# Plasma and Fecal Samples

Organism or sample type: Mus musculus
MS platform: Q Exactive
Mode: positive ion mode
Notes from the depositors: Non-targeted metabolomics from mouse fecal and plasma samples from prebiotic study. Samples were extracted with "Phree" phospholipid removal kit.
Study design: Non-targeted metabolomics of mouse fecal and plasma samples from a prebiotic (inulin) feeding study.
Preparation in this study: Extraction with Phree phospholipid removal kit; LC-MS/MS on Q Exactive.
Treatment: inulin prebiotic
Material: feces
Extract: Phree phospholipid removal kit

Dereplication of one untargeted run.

add_spectrum(spectrum_id="F1", z="1+", rt_seconds=111, selected_ion_mz=284.1491, data=[(105.0704, 32, "C8H9+"), (110.0718, 5), (122.0968, 4, "C8H12N+"), (134.0967, 22, "C9H12N+"), (200.1072, 9, "C13H14NO+ (CH8O4 lost)"), (248.1284, 15, "C14H18NO3+ (2 H2O lost)"), (266.1390, 100, "C14H20NO4+ (H2O lost)"), (284.1495, 13, "C14H22NO5+ (precursor)")])
-> C14H22NO5+; most likely C14H21NO5 as [M+H]+. No structure assigned.

add_spectrum(spectrum_id="F2", z="1+", rt_seconds=115, selected_ion_mz=375.1879, data=[(84.0451, 60, "C4H6NO+"), (84.0814, 63, "C5H10N+"), (86.0971, 100, "C5H12N+"), (87.0559, 60, "C3H7N2O+"), (102.0555, 97, "C4H8NO2+"), (132.1022, 51, "C6H14NO2+"), (216.0981, 81, "C8H14N3O4+"), (226.0825, 58, "C9H12N3O4+"), (244.0930, 84, "C9H14N3O5+"), (321.2008, 67)])
-> C15H27N4O7+; most likely C15H26N4O7 as [M+H]+. No structure assigned.
Chance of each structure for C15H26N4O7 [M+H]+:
Asn-Glu-Ile, CCC(C)C(NC(=O)C(CCC(=O)O)NC(=O)C(N)CC(N)=O)C(=O)O 9%
Asn-Glu-Leu, CC(C)CC(NC(=O)C(CCC(=O)O)NC(=O)C(N)CC(N)=O)C(=O)O 6%
something else 85%

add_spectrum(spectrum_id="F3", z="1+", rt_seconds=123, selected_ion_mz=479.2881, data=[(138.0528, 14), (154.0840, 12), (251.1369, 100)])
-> Unknown.

add_spectrum(spectrum_id="F4", z="1+", rt_seconds=124, selected_ion_mz=238.1441, data=[(105.0704, 62, "C8H9+"), (176.1072, 4, "C11H14NO+ (C2H6O2 lost)"), (194.1178, 100, "C11H16NO2+ (C2H4O lost)"), (220.1334, 17, "C13H18NO2+ (H2O lost)"), (238.1440, 45, "C13H20NO3+ (precursor)")])
-> C13H20NO3+; most likely C13H19NO3 as [M+H]+. No structure assigned.

add_spectrum(spectrum_id="F5", z="1+", rt_seconds=124, selected_ion_mz=281.1140, data=[(88.0400, 26, "C3H6NO2+"), (120.0812, 100, "C8H10N+ phenylalanine immonium"), (160.0793, 37), (166.0865, 72, "C9H12NO2+"), (175.0869, 28, "C10H11N2O+"), (200.0709, 32, "C12H10NO2+ (CH7NO3 lost)"), (221.0923, 14, "C11H13N2O3+ (C2H4O2 lost)"), (235.1082, 25, "C12H15N2O3+ (CH2O2 lost)"), (246.0763, 16, "C13H12NO4+ (H2O + NH3 lost)"), (281.1115, 10, "C13H17N2O5+ (precursor)")])
-> [M+H]+ of Asp-Phe (C13H16N2O5); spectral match. NC(CC(=O)O)C(O)=NC(Cc1ccccc1)C(=O)O

add_spectrum(spectrum_id="F6", z="1+", rt_seconds=128, selected_ion_mz=229.1552, data=[(86.0971, 50, "C5H12N+"), (116.0710, 100, "C5H10NO2+"), (229.1548, 14, "C11H21N2O3+ (precursor)")])
-> C11H21N2O3+; most likely C11H20N2O3 as [M+H]+. No structure assigned. Likely class: Carboxylic acids and derivatives.
Chance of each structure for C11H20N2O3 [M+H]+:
H-Ile-Pro-OH, CCC(C)C(N)C(=O)N1CCCC1C(=O)O 29%
Leucylproline, CC(C)CC(N)C(=O)N1CCCC1C(=O)O 17%
something else 54%

add_spectrum(spectrum_id="F7", z="1+", rt_seconds=133, selected_ion_mz=363.2131, data=[(86.0971, 11, "C5H12N+"), (150.0915, 21, "C9H12NO+"), (164.1072, 20, "C10H14NO+"), (166.1228, 8, "C10H16NO+"), (186.1126, 18, "C9H16NO3+"), (200.1283, 25, "C10H18NO3+"), (263.1755, 11, "C15H23N2O2+"), (309.1811, 100, "C16H25N2O4+ (3 H2O lost)"), (327.1915, 9, "C16H27N2O5+ (2 H2O lost)"), (345.2024, 12, "C16H29N2O6+ (H2O lost)")])
-> C16H31N2O7+; most likely C16H30N2O7 as [M+H]+. No structure assigned.

add_spectrum(spectrum_id="F8", z="1+", rt_seconds=134, selected_ion_mz=352.1870, data=[(84.0814, 10, "C5H10N+"), (86.0971, 19, "C5H12N+"), (120.0811, 100, "C8H10N+"), (136.0759, 20, "C8H10NO+"), (219.1494, 48, "C13H19N2O+"), (222.1126, 31, "C12H16NO3+"), (247.1443, 13, "C14H19N2O2+"), (249.1598, 12, "C14H21N2O2+"), (255.1319, 8), (352.1841, 25, "C17H26N3O5+ (precursor)")])
-> C17H26N3O5+; most likely C17H25N3O5 as [M+H]+. No structure assigned.

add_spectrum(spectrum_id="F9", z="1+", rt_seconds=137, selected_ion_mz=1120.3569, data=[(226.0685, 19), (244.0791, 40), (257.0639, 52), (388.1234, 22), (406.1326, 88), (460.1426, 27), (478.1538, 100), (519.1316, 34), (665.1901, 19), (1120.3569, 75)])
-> Not annotated.

add_spectrum(spectrum_id="F10", z="1+", rt_seconds=137, selected_ion_mz=295.1657, data=[(86.0971, 100, "C5H12N+"), (120.0811, 11, "C8H10N+"), (136.0759, 4, "C8H10NO+"), (166.0864, 5, "C9H12NO2+"), (182.0814, 8, "C9H12NO3+"), (206.1178, 15, "C12H16NO2+ (C3H7NO2 lost)"), (295.1655, 8, "C15H23N2O4+ (precursor)")])
-> The ion is C15H23N2O4+. Likely class: Carboxylic acids and derivatives.

add_spectrum(spectrum_id="F11", z="1+", rt_seconds=138, selected_ion_mz=479.2870, data=[(138.0528, 12, "C5H9NNaO2+"), (154.0841, 12, "C6H13NNaO2+"), (251.1369, 100, "C11H20N2NaO3+")])
-> The ion is C22H40N4NaO6+. Likely class: Carboxylic acids and derivatives.

add_spectrum(spectrum_id="F12", z="1+", rt_seconds=141, selected_ion_mz=457.3040, data=[(86.0971, 37, "C5H12N+"), (116.0711, 100, "C5H10NO2+"), (229.1551, 98, "C11H21N2O3+")])
-> The ion is C22H41N4O6+. Likely class: Carboxylic acids and derivatives.

add_spectrum(spectrum_id="F13", z="1+", rt_seconds=142, selected_ion_mz=330.2032, data=[(86.0971, 67, "C5H12N+"), (116.0711, 100, "C5H10NO2+"), (142.1229, 18, "C8H16NO+"), (182.0815, 12, "C9H12NO3+"), (183.1495, 15, "C10H19N2O+"), (187.1444, 28, "C9H19N2O2+"), (211.1443, 15, "C11H19N2O2+"), (215.1394, 26, "C10H19N2O3+"), (217.1186, 93, "C9H17N2O4+"), (330.2053, 20, "C15H28N3O5+ (precursor)")])
-> C15H28N3O5+; most likely C15H27N3O5 as [M+H]+. No structure assigned.
Chance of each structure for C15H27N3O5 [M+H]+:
Ile-Pro-Thr, CCC(C)C(N)C(=O)N1CCCC1C(=O)NC(C(=O)O)C(C)O 30%
Leu-Pro-Thr, CC(C)CC(N)C(=O)N1CCCC1C(=O)NC(C(=O)O)C(C)O 17%
something else 53%

add_spectrum(spectrum_id="F14", z="1+", rt_seconds=143, selected_ion_mz=281.1003, data=[(84.0815, 5, "C5H10N+"), (86.0971, 5), (118.0326, 27), (120.0660, 11, "C4H10NO3+"), (120.0809, 6), (136.0621, 100, "C5H6N5+"), (160.0793, 6), (162.0414, 76, "C6H4N5O+"), (166.0866, 4), (281.0996, 16, "C10H13N6O4+ (precursor)")])
-> C10H13N6O4+; most likely C10H12N6O4 as [M+H]+. No structure assigned.
Chance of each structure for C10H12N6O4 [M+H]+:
3-hydroxy-2-(7H-purin-6-ylcarbamoylamino)butanoic acid, CC(O)C(NC(=O)Nc1ncnc2nc[nH]c12)C(=O)O 47%
something else 53%

add_spectrum(spectrum_id="F15", z="1+", rt_seconds=148, selected_ion_mz=456.1707, data=[(84.0451, 16, "C4H6NO+"), (84.0815, 9, "C5H10N+"), (126.0553, 54, "C6H8NO2+"), (129.1025, 15), (138.0552, 100, "C7H8NO2+"), (144.0657, 13, "C6H10NO3+"), (168.0657, 38, "C8H10NO3+"), (186.0763, 28, "C8H12NO4+"), (204.0869, 88, "C8H14NO5+"), (222.0975, 11, "C8H16NO6+")])
-> C17H30NO13+; most likely C17H29NO13 as [M+H]+. No structure assigned. Likely class: Organooxygen compounds.

add_spectrum(spectrum_id="F16", z="1+", rt_seconds=150, selected_ion_mz=346.1981, data=[(84.0451, 8, "C4H6NO+"), (84.0815, 8, "C5H10N+"), (86.0971, 100, "C5H12N+"), (116.0711, 8, "C5H10NO2+"), (118.0867, 11, "C5H12NO2+"), (169.1339, 12, "C9H17N2O+"), (199.1808, 47, "C11H23N2O+"), (217.1550, 40, "C10H21N2O3+"), (227.1757, 15, "C12H23N2O2+"), (229.1186, 38, "C10H17N2O4+")])
-> C15H28N3O6+; most likely C15H27N3O6 as [M+H]+. No structure assigned.

add_spectrum(spectrum_id="F17", z="1+", rt_seconds=153, selected_ion_mz=331.2245, data=[(84.0814, 98, "C5H10N+"), (86.0971, 5, "C5H12N+"), (116.0710, 10, "C5H10NO2+"), (129.1025, 6, "C6H13N2O+"), (130.0865, 100, "C6H12NO2+"), (184.1334, 5, "C10H18NO2+"), (187.1443, 7, "C9H19N2O2+"), (188.1475, 10), (268.1908, 36, "C15H26NO3+ (CH5NO2 lost)"), (331.2229, 93, "C16H31N2O5+ (precursor)")])
-> C16H31N2O5+; most likely C16H30N2O5 as [M+H]+. No structure assigned. Likely class: Carboxylic acids and derivatives.
Chance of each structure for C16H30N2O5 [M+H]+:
NC(CCCCNC(=O)CCCCCCCCC(=O)O)C(=O)O (in silico) 12%
NCCCCC(NC(=O)CCCCCCCCC(=O)O)C(=O)O (in silico) 7%
something else 81%

add_spectrum(spectrum_id="F18", z="1+", rt_seconds=155, selected_ion_mz=352.1502, data=[(102.0555, 29, "C4H8NO2+"), (120.0812, 100, "C8H10N+"), (124.0397, 20, "C6H6NO2+"), (141.0661, 84, "C6H9N2O2+"), (143.1181, 59), (159.0766, 83, "C6H11N2O3+"), (166.0865, 95, "C9H12NO2+"), (171.1130, 25), (182.0814, 20), (187.0715, 53, "C7H11N2O4+")])
-> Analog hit: Glu-Val-Phe | CC(C)C(NC(=O)C(N)CCC(=O)O)C(=O)NC(Cc1ccccc1)C(=O)O | [M+H]+ | delta -42.0470 | -C3H6. (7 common, 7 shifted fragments) That gives C16H21N3O6 ([M+H]+). The formula is firmer than the structure.

add_spectrum(spectrum_id="F19", z="1+", rt_seconds=156, selected_ion_mz=405.1860, data=[(84.0815, 13, "C5H10N+"), (86.0971, 20, "C5H12N+"), (116.0711, 18, "C5H10NO2+"), (244.1183, 100, "C11H18NO5+"), (256.0817, 14, "C11H14NO6+"), (262.1289, 74, "C11H20NO6+"), (273.1190, 16, "C9H21O9+"), (307.1655, 25, "C16H23N2O4+ (CH6O5 lost)"), (369.1661, 53, "C17H25N2O7+ (2 H2O lost)"), (405.1839, 45, "C17H29N2O9+ (precursor)")])
-> C17H29N2O9+; most likely C17H28N2O9 as [M+H]+. No structure assigned. Likely class: Carboxylic acids and derivatives.

add_spectrum(spectrum_id="F20", z="1+", rt_seconds=157, selected_ion_mz=166.1232, data=[(96.0450, 42, "C5H6NO+ (C5H10 lost)"), (120.0812, 17, "C8H10N+ (C2H6O lost)"), (166.1228, 100, "C10H16NO+ (precursor)")])
-> The ion is C10H16NO+.

add_spectrum(spectrum_id="F21", z="1+", rt_seconds=158, selected_ion_mz=295.1655, data=[(84.0450, 8, "C4H6NO+"), (86.0971, 8, "C5H12N+"), (91.0548, 5, "C7H7+"), (119.0495, 6, "C8H7O+"), (120.0811, 45, "C8H10N+"), (130.0502, 5), (136.0759, 100, "C8H10NO+"), (148.0394, 18), (166.0864, 27, "C9H12NO2+"), (295.1651, 7, "C15H23N2O4+ (precursor)")])
-> Level 3: C15H22N2O4 | [M+H]+ | H-Tyr-Leu-OH or isomer | CC(C)CC(NC(=O)C(N)Cc1ccc(O)cc1)C(=O)O

add_spectrum(spectrum_id="F22", z="1+", rt_seconds=161, selected_ion_mz=352.1859, data=[(84.0815, 14, "C5H10N+"), (86.0971, 9, "C5H12N+"), (120.0812, 13, "C8H10N+"), (138.0529, 16, "C5H9NNaO2+"), (166.0865, 8, "C9H12NO2+"), (211.1056, 21, "C8H16N2NaO3+"), (251.1369, 7, "C11H20N2NaO3+"), (255.1317, 32, "C10H20N2NaO4+ (C5H7NO lost)"), (308.1585, 23, "C13H23N3NaO4+ (C2H4O lost)"), (352.1855, 100, "C15H27N3NaO5+ (precursor)")])
-> C15H27N3NaO5+; most likely C15H27N3O5 as [M+Na]+. No structure assigned.

add_spectrum(spectrum_id="F23", z="1+", rt_seconds=163, selected_ion_mz=293.1505, data=[(84.0815, 6, "C5H10N+"), (86.0971, 8, "C5H12N+"), (144.0810, 100, "C10H10N+"), (156.0811, 5, "C11H10N+"), (185.1076, 27, "C12H13N2+"), (246.1127, 12, "C14H16NO3+ (CH5NO lost)"), (258.1127, 13, "C15H16NO3+ (H2O + NH3 lost)"), (275.1390, 17, "C15H19N2O3+ (H2O lost)"), (275.1685, 6), (293.1501, 20, "C15H21N2O4+ (precursor)")])
-> Best ion formula, uncertain: C15H21N2O4+.

add_spectrum(spectrum_id="F24", z="1+", rt_seconds=164, selected_ion_mz=346.2347, data=[(86.0971, 100, "C5H12N+"), (116.0710, 6, "C5H10NO2+"), (199.1808, 50, "C11H23N2O+"), (215.1393, 8, "C10H19N2O3+"), (227.1756, 18, "C12H23N2O2+"), (233.1498, 6, "C10H21N2O4+"), (328.2236, 5, "C16H30N3O4+ (H2O lost)")])
-> C16H32N3O5+; most likely C16H31N3O5 as [M+H]+. No structure assigned. Likely class: Polypeptides.

add_spectrum(spectrum_id="F25", z="1+", rt_seconds=165, selected_ion_mz=316.1870, data=[(86.0970, 14, "C5H12N+"), (116.0709, 50, "C5H10NO2+"), (171.1493, 100, "C9H19N2O+"), (173.1286, 31, "C8H17N2O2+"), (199.1442, 45, "C10H19N2O2+"), (201.1234, 6, "C9H17N2O3+"), (217.1548, 11, "C10H21N2O3+ (C4H5NO2 lost)")])
-> C14H26N3O5+; most likely C14H25N3O5 as [M+H]+. No structure assigned. Likely class: Carboxylic acids and derivatives.

add_spectrum(spectrum_id="F26", z="1+", rt_seconds=167, selected_ion_mz=312.1447, data=[(105.0704, 61, "C8H9+"), (111.0445, 5, "C6H7O2+"), (133.0498, 19, "C5H9O4+"), (134.0966, 14, "C9H12N+"), (200.1071, 7, "C13H14NO+"), (215.1393, 8), (266.1863, 4), (276.1232, 56, "C15H18NO4+ (2 H2O lost)"), (294.1338, 100, "C15H20NO5+ (H2O lost)"), (312.1446, 30, "C15H22NO6+ (precursor)")])
-> C15H22NO6+; most likely C15H21NO6 as [M+H]+. No structure assigned.

add_spectrum(spectrum_id="F27", z="1+", rt_seconds=168, selected_ion_mz=338.2058, data=[(84.0814, 2, "C5H10N+"), (86.0971, 2, "C5H12N+"), (140.0684, 15, "C5H11NNaO2+"), (150.0528, 6, "C6H9NNaO2+"), (163.0504, 4, "C8H7N2O2+"), (239.1368, 45, "C10H20N2NaO3+ (C5H9NO lost)"), (241.1160, 3, "C9H18N2NaO4+ (C6H11N lost)"), (338.2054, 100, "C15H29N3NaO4+ (precursor)")])
-> C15H29N3NaO4+; most likely C15H29N3O4 as [M+Na]+. No structure assigned.
Chance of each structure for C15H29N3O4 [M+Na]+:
CC(C)C(N)C(=O)NC(C(=O)NC(C(=O)O)C(C)C)C(C)C 39%
2-[2-(2-aminopentanoylamino)pentanoylamino]pentanoic acid, CCCC(N)C(=O)NC(CCC)C(=O)NC(CCC)C(=O)O 12%
something else 49%

add_spectrum(spectrum_id="F28", z="1+", rt_seconds=168, selected_ion_mz=350.2064, data=[(81.0342, 3, "C5H5O+"), (84.0815, 3, "C5H10N+"), (86.0971, 5, "C5H12N+"), (116.0710, 4, "C5H10NO2+"), (129.1025, 2, "C6H13N2O+"), (138.0528, 32, "C5H9NNaO2+"), (140.0685, 3, "C5H11NNaO2+"), (253.1526, 46, "C11H22N2NaO3+ (C5H7NO lost)"), (332.2061, 5), (350.2060, 100, "C16H29N3NaO4+ (precursor)")])
-> C16H29N3NaO4+; most likely C16H29N3O4 as [M+Na]+. No structure assigned.
Chance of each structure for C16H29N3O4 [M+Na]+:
Ile-Val-Pro, CCC(C)C(N)C(=O)NC(C(=O)N1CCCC1C(=O)O)C(C)C 8%
Leu-Val-Pro, CC(C)CC(N)C(=O)NC(C(=O)N1CCCC1C(=O)O)C(C)C 3%
something else 89%

add_spectrum(spectrum_id="F29", z="1+", rt_seconds=171, selected_ion_mz=322.1742, data=[(84.0815, 10, "C5H10N+"), (86.0971, 15, "C5H12N+"), (115.0871, 17, "C5H11N2O+"), (138.0529, 14), (160.0997, 15, "C10H12N2+•"), (161.1077, 8, "C10H13N2+"), (214.1441, 33, "C11H20NO3+"), (225.1213, 29), (304.1672, 92, "C16H22N3O3+ (H2O lost)"), (322.1750, 100, "C16H24N3O4+ (precursor)")])
-> The ion is C16H24N3O4+.

add_spectrum(spectrum_id="F30", z="1+", rt_seconds=173, selected_ion_mz=156.1385, data=[(79.0550, 11, "C6H7+ (C3H11NO lost)"), (81.0706, 3, "C6H9+ (C3H9NO lost)"), (93.0705, 19, "C7H9+ (C2H9NO lost)"), (95.0861, 15, "C7H11+ (C2H7NO lost)"), (97.0654, 3, "C6H9O+ (C3H9N lost)"), (110.0717, 3), (121.1016, 6, "C9H13+ (H2O + NH3 lost)"), (138.1279, 8, "C9H16N+ (H2O lost)"), (145.0373, 3), (156.1386, 100, "C9H18NO+ (precursor)")])
-> The ion is C9H18NO+.

add_spectrum(spectrum_id="F31", z="1+", rt_seconds=174, selected_ion_mz=470.1438, data=[(86.0971, 5, "C5H12N+"), (116.0711, 7, "C5H10NO2+"), (120.0449, 12, "C7H6NO+"), (129.1026, 5, "C6H13N2O+"), (174.1491, 9), (176.0569, 19, "C7H6N5O+"), (239.1510, 5), (295.0942, 100), (313.1047, 20), (341.0996, 24, "C15H13N6O4+")])
-> C20H20N7O7+; most likely C20H19N7O7 as [M+H]+. No structure assigned. Likely class: Carboxylic acids and derivatives.
Chance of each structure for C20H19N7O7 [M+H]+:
N=c1nc(O)c2nc(CN(C=O)c3ccc(C(=O)NC(CCC(=O)O)C(=O)O)cc3)cnc2[nH]1 45%
something else 55%

add_spectrum(spectrum_id="F32", z="1+", rt_seconds=175, selected_ion_mz=212.1286, data=[(124.0397, 14, "C6H6NO2+ (C5H12O lost)"), (194.1179, 100, "C11H16NO2+ (H2O lost)"), (212.1284, 16, "C11H18NO3+ (precursor)")])
-> C11H18NO3+; most likely C11H17NO3 as [M+H]+. No structure assigned.
Chance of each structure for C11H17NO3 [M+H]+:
isoproterenol, CC(C)NCC(O)c1ccc(O)c(O)c1 16%
something else 84%

add_spectrum(spectrum_id="F33", z="1+", rt_seconds=176, selected_ion_mz=359.2289, data=[(86.0971, 95, "C5H12N+"), (132.1022, 87, "C6H14NO2+"), (182.0816, 38, "C9H12NO3+"), (182.1292, 100, "C9H16N3O+"), (183.1131, 87, "C9H15N2O2+"), (196.1448, 24, "C10H18N3O+"), (200.1411, 39), (210.1243, 36, "C10H16N3O2+"), (341.1712, 26), (341.2181, 62, "C16H29N4O4+ (H2O lost)")])
-> C16H31N4O5+; most likely C16H30N4O5 as [M+H]+. No structure assigned.

add_spectrum(spectrum_id="F34", z="1+", rt_seconds=176, selected_ion_mz=559.2741, data=[(86.0971, 35, "C5H12N+"), (129.1024, 5, "C6H13N2O+"), (184.0719, 9, "C7H10N3O3+"), (185.0558, 5, "C7H9N2O4+"), (202.0824, 11, "C7H12N3O4+"), (217.1186, 100, "C9H17N2O4+"), (230.0775, 27, "C8H12N3O5+"), (238.1190, 5, "C11H16N3O3+"), (284.1241, 9, "C12H18N3O5+"), (343.1620, 27)])
-> C23H39N6O10+; most likely C23H38N6O10 as [M+H]+. No structure assigned.

add_spectrum(spectrum_id="F35", z="1+", rt_seconds=178, selected_ion_mz=345.2127, data=[(84.0815, 13, "C5H10N+"), (86.0971, 20, "C5H12N+"), (127.0869, 14, "C6H11N2O+"), (130.0865, 12, "C6H12NO2+"), (132.1022, 9, "C6H14NO2+"), (141.1024, 21, "C7H13N2O+"), (169.0974, 22, "C8H13N2O2+"), (186.1239, 100, "C8H16N3O2+"), (200.1398, 11, "C9H18N3O2+"), (214.1189, 26, "C9H16N3O3+")])
-> C15H29N4O5+; most likely C15H28N4O5 as [M+H]+. No structure assigned.

add_spectrum(spectrum_id="F36", z="1+", rt_seconds=179, selected_ion_mz=269.1142, data=[(84.0815, 11, "C5H10N+"), (130.0865, 5, "C6H12NO2+"), (134.0967, 62, "C9H12N+"), (161.1076, 38, "C10H13N2+"), (178.0865, 83, "C10H12NO2+ (C2H5NO3 lost)"), (197.1287, 12, "C10H17N2O2+ (C2O3 lost)"), (205.0975, 100, "C11H13N2O2+ (CH2O2 + H2O lost)"), (223.1080, 13, "C11H15N2O3+ (CH2O2 lost)"), (251.1403, 6), (269.1114, 14, "C12H17N2O5+ (precursor)")])
-> C12H17N2O5+; most likely C12H16N2O5 as [M+H]+. No structure assigned. Likely class: Carboxylic acids and derivatives.
Chance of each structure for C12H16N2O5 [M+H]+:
NC(CCCCn1c(C=O)ccc1C(=O)O)C(=O)O (in silico) 18%
something else 82%

add_spectrum(spectrum_id="F37", z="1+", rt_seconds=182, selected_ion_mz=273.1933, data=[(84.0815, 13, "C5H10N+"), (86.0971, 17, "C5H12N+"), (100.0763, 13, "C5H10NO+"), (130.0865, 8, "C6H12NO2+"), (160.1083, 70, "C6H14N3O2+"), (168.1385, 23, "C10H18NO+"), (213.1599, 11, "C11H21N2O2+ (CH4N2O lost)"), (214.1440, 55, "C11H20NO3+ (CH5N3 lost)"), (237.1604, 8), (273.1926, 100, "C12H25N4O3+ (precursor)")])
-> C12H25N4O3+; most likely C12H24N4O3 as [M+H]+. No structure assigned. Likely class: Carboxylic acids and derivatives.
Chance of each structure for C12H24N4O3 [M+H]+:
CCC(C)C(NC(=O)CCCCNC(=N)N)C(=O)O (in silico) 18%
CC(C)CC(NC(=O)CCCCNC(=N)N)C(=O)O (in silico) 4%
something else 78%

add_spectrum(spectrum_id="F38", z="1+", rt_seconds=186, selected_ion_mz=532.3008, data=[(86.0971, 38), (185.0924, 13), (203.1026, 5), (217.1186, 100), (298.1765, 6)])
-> Not annotated.
